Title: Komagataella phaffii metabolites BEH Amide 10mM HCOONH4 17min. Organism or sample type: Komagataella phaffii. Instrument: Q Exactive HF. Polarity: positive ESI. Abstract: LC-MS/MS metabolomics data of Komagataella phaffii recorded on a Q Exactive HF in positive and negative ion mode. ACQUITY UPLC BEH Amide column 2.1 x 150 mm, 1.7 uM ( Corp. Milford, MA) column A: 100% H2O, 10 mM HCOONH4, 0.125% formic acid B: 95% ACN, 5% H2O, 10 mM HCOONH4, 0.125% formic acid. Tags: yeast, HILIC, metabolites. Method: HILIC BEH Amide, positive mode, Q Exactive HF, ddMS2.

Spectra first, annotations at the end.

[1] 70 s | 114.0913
55.0544 1 C4H7+ loss of C2H5NO
62.0717 1
64.0138 1
67.0580 1
68.0496 2 C4H6N+ loss of C2H6O
69.0700 10 C5H9+ loss of CH3NO
71.0495 1 C4H7O+ loss of C2H5N
72.0807 3 C4H10N+ loss of C2H2O
79.0542 13 C6H7+ loss of H2O + NH3
86.0600 3 C4H8NO+ loss of C2H4
86.0713 2
96.0808 9 C6H10N+ loss of H2O
97.0648 4 C6H9O+ loss of NH3
114.0914 100 C6H12NO+ (precursor)
[2] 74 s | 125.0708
83.0604 3 C4H7N2+ loss of C2H2O
84.0444 59 C4H6NO+ loss of C2H3N
107.0603 6 C6H7N2+ loss of H2O
125.0709 100 C6H9N2O+ (precursor)
[3] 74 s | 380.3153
67.0544 5
69.0699 9
70.0652 13
81.0699 10 C6H9+
83.0855 11 C6H11+
95.0855 12 C7H11+
97.1012 7 C7H13+
98.0600 59 C5H8NO+
99.0440 5 C5H7O2+
109.1012 6 C8H13+
116.0705 100 C5H10NO2+
121.1012 6 C9H13+
135.1167 7 C10H15+
334.3103 7
380.3155 52 C23H42NO3+ (precursor)
[4] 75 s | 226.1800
55.0545 7 C4H7+ loss of C9H17NO2
57.0701 9 C4H9+ loss of C9H15NO2
67.0543 13 C5H7+ loss of C8H17NO2
69.0700 13 C5H9+ loss of C8H15NO2
71.0856 7 C5H11+ loss of C8H13NO2
79.0542 5 C6H7+ loss of C7H17NO2
81.0699 41 C6H9+ loss of C7H15NO2
83.0855 41 C6H11+ loss of C7H13NO2
85.0648 5 C5H9O+ loss of C8H15NO
86.0600 5 C4H8NO+ loss of C9H16O
93.0699 13 C7H9+ loss of C6H15NO2
95.0855 34 C7H11+ loss of C6H13NO2
97.0648 9 C6H9O+ loss of C7H15NO
97.1012 28 C7H13+ loss of C6H11NO2
100.0756 10 C5H10NO+ loss of C8H14O
107.0855 26 C8H11+ loss of C5H13NO2
109.1012 8 C8H13+ loss of C5H11NO2
110.0965 7 C7H12N+ loss of C6H12O2
111.0804 12 C7H11O+ loss of C6H13NO
114.0914 9 C6H12NO+ loss of C7H12O
121.1011 26 C9H13+ loss of C4H11NO2
123.1168 5 C9H15+ loss of C4H9NO2
124.1120 11 C8H14N+ loss of C5H10O2
125.0961 8 C8H13O+ loss of C5H11NO
128.1069 5 C7H14NO+ loss of C6H10O
131.0856 5 C10H11+ loss of C3H13NO2
135.1167 6 C10H15+ loss of C3H9NO2
138.1277 10 C9H16N+ loss of C4H8O2
163.1481 54 C12H19+ loss of CH5NO2
173.1325 16 C13H17+ loss of 2 H2O + NH3
180.1747 100 C12H22N+ loss of CH2O2
181.1587 16 C12H21O+ loss of CH3NO
190.1590 4 C13H20N+ loss of 2 H2O
198.1855 12 C12H24NO+ loss of CO
208.1694 5 C13H22NO+ loss of H2O
226.1801 54 C13H24NO2+ (precursor)
[5] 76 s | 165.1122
59.0493 100 C3H7O+ loss of C4H10O3
59.0605 18
77.9062 6
81.1091 5
83.0604 64
89.0596 21 C4H9O2+ loss of C3H8O2
95.0854 6
103.0754 43 C5H11O2+ loss of C2H6O2
107.0601 8
123.0804 5
124.0868 21
148.0869 25
165.1136 70 C7H17O4+ (precursor)
[6] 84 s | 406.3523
193.0497 24
212.2373 100 C14H30N+ loss of C8H18O5
406.3526 73 C22H48NO5+ (precursor)
[7] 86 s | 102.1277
58.0653 10 C3H8N+ loss of C3H8
72.0808 5 C4H10N+ loss of C2H6
74.0964 27 C4H12N+ loss of C2H4
102.1277 100 C6H16N+ (precursor)
[8] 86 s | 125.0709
83.0604 3 C4H7N2+ loss of C2H2O
84.0444 68 C4H6NO+ loss of C2H3N
107.0605 4 C6H7N2+ loss of H2O
125.0710 100 C6H9N2O+ (precursor)
[9] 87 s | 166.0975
124.0870 100 C6H10N3+ loss of C2H2O
125.0709 8 C6H9N2O+ loss of C2H3N
148.0755 6
166.0975 70 C8H12N3O+ (precursor)
[10] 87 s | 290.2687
56.0497 3 C3H6N+
57.0700 3 C4H9+
58.0653 5 C3H8N+
71.0855 2 C5H11+
74.0601 9 C3H8NO+
86.0600 2 C4H8NO+
88.0756 3 C4H10NO+
118.0862 3 C5H12NO2+ loss of C11H24O
122.0811 12 C4H12NO3+ loss of C12H24
242.2477 43 C15H32NO+ loss of CH4O2
272.2577 3 C16H34NO2+ loss of H2O
290.2688 100 C16H36NO3+ (precursor)
[11] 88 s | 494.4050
54.9323 3
89.0596 3
212.2373 58 C14H30N+
256.2632 15 C16H34NO+
300.2897 41 C18H38NO2+ loss of C8H18O5
344.3156 19 C20H42NO3+ loss of C6H14O4
388.3417 12 C22H46NO4+ loss of C4H10O3
432.3690 13 C24H50NO5+ loss of C2H6O2
476.3936 3 C26H54NO6+ loss of H2O
494.4053 100 C26H56NO7+ (precursor)
[12] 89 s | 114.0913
55.0181 1 C3H3O+ loss of C3H9N
67.0542 2 C5H7+ loss of CH5NO
68.0495 2 C4H6N+ loss of C2H6O
69.0335 1 C4H5O+ loss of C2H7N
69.0700 10 C5H9+ loss of CH3NO
71.0855 1 C5H11+ loss of HNCO
72.0443 2 C3H6NO+ loss of C3H6
72.0807 4 C4H10N+ loss of C2H2O
79.0542 15 C6H7+ loss of H2O + NH3
86.0602 1 C4H8NO+ loss of C2H4
86.0712 6
96.0808 10 C6H10N+ loss of H2O
97.0648 4 C6H9O+ loss of NH3
103.0688 1
114.0913 100 C6H12NO+ (precursor)
[13] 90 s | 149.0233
65.0387 6 C5H5+ loss of C3O3
82.0214 4
101.9702 3
121.0285 32 C7H5O2+ loss of CO
121.0396 6
121.0759 8
146.8916 3
149.0234 100 C8H5O3+ (precursor)
[14] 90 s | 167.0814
93.0699 5 C7H9+ loss of CH2N2O2
107.0856 15
121.0760 23 C7H9N2+ loss of CH2O2
121.1010 10
124.0869 46
125.0708 4 C6H9N2O+ loss of C2H2O
125.0901 19
149.0710 100 C8H9N2O+ loss of H2O
149.0960 7
150.0661 8
167.0816 94 C8H11N2O2+ (precursor)
[15] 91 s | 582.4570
70.0651 3
89.0596 10 C4H9O2+
212.2372 22 C14H30N+
240.2689 3 C16H34N+
256.2638 7 C16H34NO+
300.2894 33 C18H38NO2+
303.2125 3
344.3156 17 C20H42NO3+
388.3418 62 C22H46NO4+ loss of C8H18O5
388.3679 3
432.3680 51 C24H50NO5+ loss of C6H14O4
476.3945 7 C26H54NO6+ loss of C4H10O3
520.4191 10 C28H58NO7+ loss of C2H6O2
582.4578 100 C30H64NO9+ (precursor)
[16] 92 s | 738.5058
55.0544 11 C4H7+
67.0543 67 C5H7+
69.0699 26 C5H9+
79.0542 39 C6H7+
81.0699 99 C6H9+
83.0855 23 C6H11+
91.0542 16 C7H7+
93.0698 63 C7H9+
95.0855 100 C7H11+
97.0647 9 C6H9O+
97.1012 12 C7H13+
105.0699 14 C8H9+
107.0855 45 C8H11+
109.1012 49 C8H13+
119.0855 19 C9H11+
120.9661 21
121.1011 62 C9H13+
123.1167 29 C9H15+
131.0854 11 C10H11+
133.1012 27 C10H13+
135.1168 33 C10H15+
137.1324 9 C10H17+
145.1009 12 C11H13+
147.1166 17 C11H15+
149.1325 19 C11H17+
159.1167 9 C12H15+
161.1325 18 C12H17+
163.1482 8 C12H19+
164.0081 23
175.1480 16 C13H19+
261.2214 10 C18H29O+
263.2370 12 C18H31O+
306.2784 16 C20H36NO+
337.2725 9
575.5009 9
597.4872 89 C39H65O4+ loss of C2H8NO4P
[17] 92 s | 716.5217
55.0545 6 C4H7+
57.0701 34 C4H9+
67.0543 46 C5H7+
69.0699 23 C5H9+
71.0855 46 C5H11+
79.0541 9 C6H7+
81.0699 81 C6H9+
83.0855 41 C6H11+
85.1011 23 C6H13+
93.0699 14 C7H9+
95.0855 89 C7H11+
97.1012 28 C7H13+
107.0854 12 C8H11+
109.1012 49 C8H13+
111.1168 7 C8H15+
119.0852 6 C9H11+
121.1010 17 C9H13+
123.1167 30 C9H15+
133.1013 8 C10H13+
135.1168 10 C10H15+
137.1322 17 C10H17+
149.1323 6 C11H17+
151.1483 5 C11H19+
161.1329 5 C12H17+
163.1483 5 C12H19+
175.1482 10 C13H19+
184.0732 5 C5H15NO4P+
221.2273 5 C16H29+
239.2366 14 C16H31O+
245.2257 5 C18H29+
263.2366 13 C18H31O+
303.2240 7
306.2784 21 C20H36NO+
313.2748 7 C19H37O3+
337.2734 5 C21H37O3+
575.5031 100 C37H67O4+ loss of C2H8NO4P
[18] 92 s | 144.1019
57.0701 24 C4H9+ loss of C3H5NO2
59.9660 18
84.0808 48 C5H10N+ loss of C2H4O2
88.1121 100 C5H14N+ loss of C2O2
102.1277 52
115.9178 18
144.1015 27 C7H14NO2+ (precursor)

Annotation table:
1 (114.0913): The ion is C6H12NO+. (p = 1.00)
2 (125.0708): The ion is C6H9N2O+.
3 (380.3153): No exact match. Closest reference: FA 18:1 amide of gamma-aminobutyric acid ([M+H]+ 368.3159), shifted by +12.0000 (+C). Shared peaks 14, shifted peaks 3. Ion C23H42NO3+, neutral C23H41NO3. Treat the relationship as a lead only.
4 (226.1800): The ion is C13H24NO2+. (p = 1.00)
5 (165.1122): The ion is C7H17O4+. Class: Organooxygen compounds. (p = 0.98)
6 (406.3523): Ion C22H48NO5+, likely [M+H]+ of C22H47NO5; structure open.
Ranked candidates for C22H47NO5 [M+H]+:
- CCCCCCCCCCCCNCCOCCOCCOCCOCCO (in silico) (0.15)
- something else (0.85)
7 (102.1277): Ion C6H16N+, likely [M+H]+ of C6H15N; structure open. Class: Organonitrogen compounds.
Ranked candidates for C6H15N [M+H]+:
- Triethylamine, CCN(CC)CC (0.23)
- something else (0.77)
8 (125.0709): The ion is C6H9N2O+. (p = 1.00)
9 (166.0975): Ion C8H12N3O+, likely [M+H]+ of C8H11N3O; structure open. (p = 0.85)
10 (290.2687): Ion C16H36NO3+, likely [M+H]+ of C16H35NO3; structure open. Class: Organonitrogen compounds.
Ranked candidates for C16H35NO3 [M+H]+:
- N,N-bis(2-hydroxyethyl)dodecan-1-amine oxide, CCCCCCCCCCCC[N+]([O-])(CCO)CCO (0.49)
- something else (0.51)
11 (494.4050): Ion C26H56NO7+, likely [M+H]+ of C26H55NO7; structure open.
Ranked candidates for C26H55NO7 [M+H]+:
- CCCCCCCCCCCCN(CCOCCO)CCOCCOCCOCCOCCO (in silico) (0.09)
- CCCCCCCCCCCCN(CCOCCOCCO)CCOCCOCCOCCO (in silico) (0.05)
- CCCCCCCCCCCCN(CCO)CCOCCOCCOCCOCCOCCO (in silico) (0.03)
- something else (0.83)
12 (114.0913): The ion is C6H12NO+. (p = 1.00)
13 (149.0233): The ion is C8H5O3+.
14 (167.0814): Ion C8H11N2O2+, likely [M+H]+ of C8H10N2O2; structure open.
Ranked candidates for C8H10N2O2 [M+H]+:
- 4-amino-2,6-dimethylpyridine-3-carboxylic acid, Cc1cc(N)c(C(=O)O)c(C)n1 (0.16)
- 3-(hydroxymethyl)-5,6-dimethylpyrazine-2-carbaldehyde, Cc1nc(C=O)c(CO)nc1C (0.05)
- something else (0.79)
15 (582.4570): Level 4: C30H64NO9+.
16 (738.5058): Level 3: PE 36:5 | C41H72NO8P | [M+H]+.
17 (716.5217): The ion is C39H75NO8P+. Class: Glycerophospholipids.
18 (144.1019): The ion is C7H14NO2+.
